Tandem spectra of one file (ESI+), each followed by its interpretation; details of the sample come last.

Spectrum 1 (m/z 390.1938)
41.0373 9
61.0471 11
69.0694 8
144.0818 7
193.0719 100 C8H9N4O2+
199.1288 9
200.1420 8
320.1125 8 C17H14N5O2+ (loss of C5H10)
322.1290 92 C17H16N5O2+ (loss of C5H8)
390.1932 95 C22H24N5O2+ (precursor)
-> [M+H]+ of C22H23N5O2. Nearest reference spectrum Roquefortine C, C=CC(C)(C)C12CC3C(=O)NC(=Cc4c[nH]cn4)C(=O)N3C1Nc1ccccc12; the fit is partial, so an isomer is as likely. Eluted at 5.0 min.

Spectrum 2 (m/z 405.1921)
83.0487 9 C5H7O+
111.0796 15 C7H11O+
139.0385 28 C7H7O3+
217.0875 9
231.1012 61 C14H15O3+
259.0965 81 C15H15O4+
277.1062 9 C15H17O5+
299.1280 13 C18H19O4+
317.1371 19 C18H21O5+ (loss of C4H8O2)
405.1909 100 C22H29O7+ (precursor)
-> The ion is C22H29O7+. Likely class: Furofurans. Eluted at 5.0 min.

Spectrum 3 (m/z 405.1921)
43.0171 32 C2H3O+
83.0487 100 C5H7O+
91.0535 22 C7H7+
109.0640 20 C7H9O+
111.0796 31 C7H11O+
131.0849 20 C10H11+
139.0387 90 C7H7O3+
143.0851 22 C11H11+
151.0752 22 C9H11O2+
231.1018 19
-> [M+H]+ of C22H28O7. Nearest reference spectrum Asteltoxin C, COc1cc(=O)oc(C=CC=CC=CC2OC3OC(C)C(C)(O)C3(C)C2O)c1C; the fit is partial, so an isomer is as likely. Eluted at 5.0 min.

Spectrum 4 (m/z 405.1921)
111.0798 20 C7H11O+
139.0384 40 C7H7O3+
203.1068 8 C13H15O2+
217.0860 13 C13H13O3+
231.1018 55 C14H15O3+
259.0966 77 C15H15O4+
277.1071 12 C15H17O5+
299.1279 13 C18H19O4+
317.1385 14 C18H21O5+ (loss of C4H8O2)
405.1911 100 C22H29O7+ (precursor)
-> The ion is C22H29O7+. Likely class: Furofurans. Eluted at 5.0 min.

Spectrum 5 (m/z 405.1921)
43.0171 35 C2H3O+
83.0489 100 C5H7O+
91.0535 22 C7H7+
107.0485 17 C7H7O+
111.0799 36 C7H11O+
119.0489 22 C8H7O+
128.0618 19 C10H8+•
129.0692 18 C10H9+
139.0387 69 C7H7O3+ from *c1oc(=O)cc(OC)c1C
143.0850 26 C11H11+
-> Putatively Asteltoxin C (C22H28O7, [M+H]+): COc1cc(=O)oc(C=CC=CC=CC2OC3OC(C)C(C)(O)C3(C)C2O)c1C. Eluted at 5.0 min.

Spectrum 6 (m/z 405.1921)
111.0796 13 C7H11O+
125.0232 21 C6H5O3+
139.0384 27 C7H7O3+
191.0708 10 C11H11O3+
217.0858 23 C13H13O3+
231.1016 40 C14H15O3+
245.0804 13 C14H13O4+
259.0965 58 C15H15O4+
299.1274 10 C18H19O4+
405.1911 100 C22H29O7+ (precursor)
-> The ion is C22H29O7+. Likely class: Furofurans. Eluted at 5.1 min.

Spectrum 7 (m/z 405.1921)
43.0170 43 C2H3O+
83.0488 100 C5H7O+
91.0535 39 C7H7+
111.0798 45 C7H11O+
119.0488 32 C8H7O+
125.0233 83
128.0613 24 C10H8+•
139.0385 72 C7H7O3+
143.0849 28 C11H11+
203.1062 27
-> Level 3: C22H28O7 | [M+H]+ | Asteltoxin C or isomer | CC1(O)C(C)OC2OC(C=CC=CC=Cc3oc(=O)cc(OC)c3C)C(O)C21C. Eluted at 5.1 min.

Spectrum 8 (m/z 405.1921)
111.0798 18 C7H11O+
125.0231 14 C6H5O3+
139.0384 34 C7H7O3+
217.0863 20 C13H13O3+
231.1017 32 C14H15O3+
259.0965 65 C15H15O4+
277.1066 12 C15H17O5+
299.1265 14 C18H19O4+
317.1370 13 C18H21O5+ (loss of C4H8O2)
405.1909 100 C22H29O7+ (precursor)
-> The ion is C22H29O7+. Eluted at 5.1 min.

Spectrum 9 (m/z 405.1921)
43.0169 44 C2H3O+
83.0487 100 C5H7O+
91.0535 22 C7H7+
111.0795 36 C7H11O+
117.0699 29 C9H9+
125.0232 47
128.0615 30 C10H8+•
139.0385 60 C7H7O3+
172.0874 24 C12H12O+•
231.1004 23
-> Formula C22H28O7, ion [M+H]+. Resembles Asteltoxin C (COc1cc(=O)oc(C=CC=CC=CC2OC3OC(C)C(C)(O)C3(C)C2O)c1C) but not peak for peak; possibly an isomer. Belongs to Furofurans. Eluted at 5.1 min.

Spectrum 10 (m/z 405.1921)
83.0487 69 C5H7O+
91.0534 42 C7H7+
111.0431 27 C6H7O2+
119.0490 40 C8H7O+
125.0231 55 C6H5O3+
137.0594 34 C8H9O2+
139.0385 100 C7H7O3+
143.0844 30 C11H11+
167.0690 27 C9H11O3+
171.0810 25 C12H11O+
-> C22H29O7+; most likely C22H28O7 as [M+H]+. No structure assigned. Eluted at 5.1 min.
Ranked candidates for C22H28O7 [M+H]+: Asteltoxin C, COc1cc(=O)oc(C=CC=CC=CC2OC3OC(C)C(C)(O)C3(C)C2O)c1C (0.20); COc1cc(C=CC=CC=CC2(C)OC3(C)C(C)OC(C)(C2O)C3O)oc(=O)c1 (0.10); COc1cc(=O)oc(C=CC=CC=CC2OC3(C)C(C)OC(C)(C2O)C3O)c1C (0.05); not listed (0.65)

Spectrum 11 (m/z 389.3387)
43.0171 13 C2H3O+
44.0490 12 C2H6N+
55.0536 8 C4H7+
60.0441 100 C2H6NO+
69.0693 9 C5H9+
70.0288 38 C3H4NO+
81.0699 9 C6H9+
87.0553 13 C3H7N2O+
88.0386 27 C3H6NO2+
95.0850 11 C7H11+
-> C21H45N2O4+; most likely C21H44N2O4 as [M+H]+. No structure assigned. Eluted at 5.2 min.

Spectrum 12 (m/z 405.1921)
139.0380 6 C7H7O3+
221.0811 5 C12H13O4+
231.1015 15 C14H15O3+
245.0811 6
259.0966 75 C15H15O4+
299.1286 60 C18H19O4+
317.1394 14 C18H21O5+ (loss of C4H8O2)
327.1587 11 C20H23O4+ (loss of C2H6O3)
369.1704 5 C22H25O5+ (loss of 2 H2O)
405.1909 100 C22H29O7+ (precursor)
-> Formula C22H28O7, ion [M+H]+. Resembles Asteltoxin C (COc1cc(=O)oc(C=CC=CC=CC2OC3OC(C)C(C)(O)C3(C)C2O)c1C) but not peak for peak; possibly an isomer. (Organoheterocyclic compounds / Furofurans). Eluted at 5.2 min.

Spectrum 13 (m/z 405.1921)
111.0796 11 C7H11O+
139.0383 39 C7H7O3+
191.0710 12
217.0855 19 C13H13O3+
231.1017 59 C14H15O3+
259.0968 100 C15H15O4+
277.1071 11 C15H17O5+
281.1183 13
299.1273 36 C18H19O4+
405.1913 39 C22H29O7+ (precursor)
-> C22H29O7+; most likely C22H28O7 as [M+H]+. No structure assigned. Likely class: Furofurans. Eluted at 5.2 min.
Ranked candidates for C22H28O7 [M+H]+: Asteltoxin C, COc1cc(=O)oc(C=CC=CC=CC2OC3OC(C)C(C)(O)C3(C)C2O)c1C (0.12); not listed (0.88)

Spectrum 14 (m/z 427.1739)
162.0276 7
182.0976 6
196.1207 6
229.0487 12
239.0663 32 C13H12NaO3+
273.0406 6
282.0866 5
285.0715 6
299.0895 100
300.0891 4
-> Formula C22H28O7, ion [M+Na]+. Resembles Asteltoxin C (COc1cc(=O)oc(C=CC=CC=CC2OC3OC(C)C(C)(O)C3(C)C2O)c1C) but not peak for peak; possibly an isomer. Eluted at 5.2 min.

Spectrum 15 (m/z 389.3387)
42.0328 8 C2H4N+
43.0169 14 C2H3O+
44.0488 12 C2H6N+
55.0536 9 C4H7+
60.0441 100 C2H6NO+
69.0693 10 C5H9+
70.0286 33 C3H4NO+
81.0699 9 C6H9+
87.0547 11 C3H7N2O+
88.0384 17 C3H6NO2+
-> C21H45N2O4+; most likely C21H44N2O4 as [M+H]+. No structure assigned. Eluted at 5.2 min.

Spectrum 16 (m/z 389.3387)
60.0440 79 C2H6NO+
70.0282 20 C3H4NO+
87.0548 30 C3H7N2O+
88.0384 100 C3H6NO2+
294.2784 24 C19H36NO+ (loss of C2H9NO3)
318.2793 8 C21H36NO+ (loss of H9NO3)
336.2896 21 C21H38NO2+ (loss of 2 H2O + NH3)
354.2999 23 C21H40NO3+ (loss of H2O + NH3)
371.3263 42 C21H43N2O3+ (loss of H2O)
389.3375 80 C21H45N2O4+ (precursor)
-> C21H45N2O4+; most likely C21H44N2O4 as [M+H]+. No structure assigned. Eluted at 5.2 min.

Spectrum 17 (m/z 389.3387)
43.0170 15 C2H3O+
44.0486 14 C2H6N+
55.0538 8 C4H7+
60.0440 100 C2H6NO+
69.0693 13 C5H9+
70.0284 35 C3H4NO+
81.0692 14 C6H9+
87.0547 10 C3H7N2O+
88.0381 24 C3H6NO2+
95.0846 16 C7H11+
-> C21H45N2O4+; most likely C21H44N2O4 as [M+H]+. No structure assigned. Eluted at 5.2 min.

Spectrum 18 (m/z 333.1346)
83.0490 32 C5H7O+
139.0388 100 C7H7O3+
157.0641 21 C11H9O+
185.0590 19 C12H9O2+
209.0967 20 C15H13O+
237.0914 12 C16H13O2+ (loss of C2H8O4)
245.1167 16 C15H17O3+ (loss of C3H4O3)
269.1168 27 C17H17O3+ (loss of CH2O2 + H2O)
297.1123 26 C18H17O4+ (loss of 2 H2O)
333.1326 16 C18H21O6+ (precursor)
-> C18H21O6+; most likely C18H20O6 as [M+H]+. No structure assigned. Eluted at 5.2 min.

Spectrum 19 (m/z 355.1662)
85.0285 27 C4H5O2+
130.0651 13 C9H8N+
154.0651 46 C11H8N+
167.0731 31 C12H9N+•
168.0803 42 C12H10N+
171.0915 15 C11H11N2+
181.0882 30 C13H11N+•
196.1119 100 C14H14N+
198.1276 42 C14H16N+
208.1119 37 C15H14N+
-> C20H23N2O4+; most likely C20H22N2O4 as [M+H]+. No structure assigned. Eluted at 5.2 min.

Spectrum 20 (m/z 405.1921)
111.0799 35 C7H11O+
139.0390 50 C7H7O3+
149.0578 19
217.0838 17 C13H13O3+
231.1019 100 C14H15O3+
259.0963 100 C15H15O4+
299.1288 19 C18H19O4+
327.1579 31
340.1643 19
405.1893 36 C22H29O7+ (precursor)
-> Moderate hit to Asteltoxin C, C1(C)(O)C(C)OC2OC(C=CC=CC=Cc3oc(=O)cc(OC)c3C)C(O)C21C; C22H28O7 as [M+H]+. The formula is firmer than the structure. Eluted at 5.2 min.

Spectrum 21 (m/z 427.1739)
162.0280 21 C7H7NaO3+•
229.0489 5
239.0685 23
239.0812 5
241.2449 5
282.0894 14
299.0881 100
337.1028 10
339.0701 13
427.1718 7 C22H28NaO7+ (precursor)
-> Level 3: C22H28O7 | [M+Na]+ | Asteltoxin C or isomer | COc1cc(=O)oc(C=CC=CC=CC2OC3OC(C)C(C)(O)C3(C)C2O)c1C. Class: Organoheterocyclic compounds / Furofurans. Eluted at 5.3 min.

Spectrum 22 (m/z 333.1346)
125.0588 2 C7H9O2+
139.0385 11 C7H7O3+
185.0582 1 C12H9O2+
253.1225 2 C17H17O2+ (loss of CH4O4)
269.1162 10 C17H17O3+ (loss of CH2O2 + H2O)
271.1327 2 C17H19O3+ (loss of CH2O3)
279.1000 2 C18H15O3+ (loss of 3 H2O)
297.1122 24 C18H17O4+ (loss of 2 H2O)
315.1223 7 C18H19O5+ (loss of H2O)
333.1332 100 C18H21O6+ (precursor)
-> C18H21O6+; most likely C18H20O6 as [M+H]+. No structure assigned. Eluted at 5.3 min.

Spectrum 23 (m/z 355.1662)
189.1087 6
196.1114 80 C14H14N+
198.1264 8 C14H16N+
210.1276 8 C15H16N+
239.0679 11 C15H11O3+
254.1171 21 C16H16NO2+
271.1435 100 C16H19N2O2+ (loss of C4H4O2)
293.1168 5 C19H17O3+ (loss of CH6N2O)
337.1042 100
355.1635 58 C20H23N2O4+ (precursor)
-> C20H23N2O4+; most likely C20H22N2O4 as [M+H]+. No structure assigned. Eluted at 5.3 min.

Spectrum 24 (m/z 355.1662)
43.0169 31 C2H3O+
85.0282 29 C4H5O2+
167.0721 46 C12H9N+•
168.0793 21 C12H10N+
171.0907 20 C11H11N2+
181.0875 18 C13H11N+•
196.1116 100 C14H14N+
197.0702 15 C12H9N2O+
198.1280 22 C14H16N+
208.1118 37 C15H14N+
-> C20H23N2O4+; most likely C20H22N2O4 as [M+H]+. No structure assigned. Eluted at 5.3 min.

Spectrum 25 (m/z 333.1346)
83.0487 62 C5H7O+
125.0585 27 C7H9O2+
139.0387 100 C7H7O3+
157.0653 41 C11H9O+
185.0598 23 C12H9O2+
231.1020 21 C14H15O3+
237.0894 18 C16H13O2+ (loss of C2H8O4)
269.1165 41 C17H17O3+ (loss of CH2O2 + H2O)
297.1130 25 C18H17O4+ (loss of 2 H2O)
333.1336 28 C18H21O6+ (precursor)
-> C18H21O6+; most likely C18H20O6 as [M+H]+. No structure assigned. Eluted at 5.3 min.

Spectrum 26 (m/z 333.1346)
79.0538 56 C6H7+
83.0486 100 C5H7O+
91.0534 56 C7H7+
103.0529 33 C8H7+
105.0693 42 C8H9+
115.0530 38 C9H7+
117.0697 32 C9H9+
129.0690 33 C10H9+
139.0392 37 C7H7O3+
165.0694 54 C13H9+
-> C18H21O6+; most likely C18H20O6 as [M+H]+. No structure assigned. Eluted at 5.3 min.

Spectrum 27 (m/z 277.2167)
55.0534 65 C4H7+
67.0532 53 C5H7+
77.0384 45 C6H5+
79.0534 47 C6H7+
81.0696 100 C6H9+
91.0533 59 C7H7+
93.0689 55 C7H9+
95.0840 35 C7H11+
105.0689 52 C8H9+
107.0849 17 C8H11+
-> The ion is C18H29O2+. Eluted at 5.3 min.

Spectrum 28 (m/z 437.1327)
165.0155 8 C6H6NaO4+
208.0733 7 C12H11NNaO+
277.0950 9
293.1264 13
295.1054 57
337.1143 12 C17H18N2NaO4+
365.1446 6 C19H22N2NaO4+ (loss of C2O3)
405.1056 33 C20H18N2NaO6+ (loss of CH4O)
419.1170 7 C21H20N2NaO6+ (loss of H2O)
437.1313 100 C21H22N2NaO7+ (precursor)
-> C21H22N2NaO7+; most likely C21H22N2O7 as [M+Na]+. No structure assigned. Eluted at 5.4 min.

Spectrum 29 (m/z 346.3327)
44.0485 100 C2H6N+
55.0534 28 C4H7+
57.0326 24 C3H5O+
58.0652 45 C3H8N+
67.0535 77 C5H7+
69.0688 21 C5H9+
81.0696 38 C6H9+
95.0847 80 C7H11+
97.0995 22
100.0745 19 C5H10NO+
-> C20H44NO3+; most likely C20H43NO3 as [M+H]+. No structure assigned. Eluted at 5.4 min.

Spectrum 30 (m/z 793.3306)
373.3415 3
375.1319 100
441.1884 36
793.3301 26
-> No confident match or formula. Eluted at 5.5 min.

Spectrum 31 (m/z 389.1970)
43.0170 100 C2H3O+
60.0441 20
79.0539 29 C6H7+
83.0483 79 C5H7O+
85.0643 17 C5H9O+
105.0689 21 C8H9+
135.0795 17 C9H11O+
139.0372 34
143.0845 21 C11H11+
165.0662 20
-> C22H29O6+; most likely C22H28O6 as [M+H]+. No structure assigned. Eluted at 5.7 min.
Ranked candidates for C22H28O6 [M+H]+: 7-desmethylcitreoviridin, COc1cc(=O)oc(C=CC=CC=CC=CC2(C)OC(C)C(C)(O)C2O)c1C (0.30); COc1cc(=O)oc(C=CC=CC=CC(C)=CC2(C)OCC(C)(O)C2O)c1C (0.14); COc1cc(=O)oc(C=CC=CC=CC2(C)CC3(C)OCC(C)(O2)C3O)c1C (in silico) (0.05); not listed (0.51)

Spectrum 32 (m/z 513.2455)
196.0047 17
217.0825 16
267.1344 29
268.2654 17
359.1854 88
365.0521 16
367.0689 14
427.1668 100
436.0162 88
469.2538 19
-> Not annotated. Eluted at 5.8 min.

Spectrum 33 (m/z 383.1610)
98.0597 6 C5H8NO+
140.0709 4 C7H10NO2+
182.0808 100 C9H12NO3+
184.0756 31 C12H10NO+
185.0824 8
212.1435 3
226.1219 3
254.1969 3
347.1389 7 C21H19N2O3+ (loss of 2 H2O)
365.1492 18 C21H21N2O4+ (loss of H2O)
-> Formula C21H22N2O5 ([M+H]+), rings plus double bonds: 12. No structure assigned. Eluted at 5.8 min.

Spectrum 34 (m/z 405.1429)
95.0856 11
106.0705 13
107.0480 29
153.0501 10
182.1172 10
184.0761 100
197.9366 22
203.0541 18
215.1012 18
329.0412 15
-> Unassigned. Eluted at 5.8 min.

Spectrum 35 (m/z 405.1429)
43.0530 48 C3H7+
121.0671 34
139.0381 23 C7H7O3+
153.0674 31
162.0155 100 C6H5NNaO3+
169.0534 18
184.0769 28
199.0141 27
202.0470 25 C9H9NNaO3+
278.8161 39
-> C21H22N2NaO5+; most likely C21H22N2O5 as [M+Na]+. No structure assigned. This ion alone may not settle the call. Eluted at 5.9 min.

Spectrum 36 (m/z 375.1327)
139.0365 35 C5H8NaO3+
142.0777 100 C11H10+•
196.0766 47
197.8765 17
204.0497 57 C8H9N2NaO3+•
246.0239 59
333.1197 21 C18H18N2NaO3+ (loss of C2H2O)
342.0955 68
375.1305 55 C20H20N2NaO4+ (precursor)
-> C20H20N2NaO4+; most likely C20H20N2O4 as [M+Na]+. No structure assigned. This ion alone may not settle the call. Eluted at 5.9 min.

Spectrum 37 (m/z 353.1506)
146.0596 6 C9H8NO+
182.0804 12 C9H12NO3+
190.0854 3 C11H12NO2+
212.1067 6 C14H14NO+
252.1019 5 C16H14NO2+
293.1290 7 C18H17N2O2+ (loss of C2H4O2)
311.1381 6 C18H19N2O3+ (loss of C2H2O)
335.1387 32 C20H19N2O3+ (loss of H2O)
336.1218 5 C20H18NO4+ (loss of NH3)
353.1495 100 C20H21N2O4+ (precursor)
-> C20H21N2O4+; most likely C20H20N2O4 as [M+H]+. No structure assigned. Eluted at 5.9 min.
Ranked candidates for C20H20N2O4 [M+H]+: CC(=O)C1=C(O)C2C3C4C(=O)Nc5cccc(c54)CC3C(C)(C)N2C1=O (in silico) (0.12); not listed (0.88)

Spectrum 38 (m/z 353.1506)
146.0605 20 C9H8NO+
182.0803 7 C9H12NO3+
212.1065 21 C14H14NO+
265.1328 4 C17H17N2O+ (loss of C3H4O3)
293.1290 4 C18H17N2O2+ (loss of C2H4O2)
297.0854 4 C16H13N2O4+ (loss of C4H8)
307.1444 4 C19H19N2O2+ (loss of CH2O2)
311.1371 12 C18H19N2O3+ (loss of C2H2O)
335.1385 39 C20H19N2O3+ (loss of H2O)
353.1500 100 C20H21N2O4+ (precursor)
-> C20H21N2O4+; most likely C20H20N2O4 as [M+H]+. No structure assigned. Eluted at 6.0 min.
Ranked candidates for C20H20N2O4 [M+H]+: CC(=O)C1=C(O)C2C3C4C(=O)Nc5cccc(c54)CC3C(C)(C)N2C1=O (in silico) (0.12); not listed (0.88)

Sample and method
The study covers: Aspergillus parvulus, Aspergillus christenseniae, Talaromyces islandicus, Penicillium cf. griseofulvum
Mass spectrometer: 6545 Q-TOF LC/MS
Dataset: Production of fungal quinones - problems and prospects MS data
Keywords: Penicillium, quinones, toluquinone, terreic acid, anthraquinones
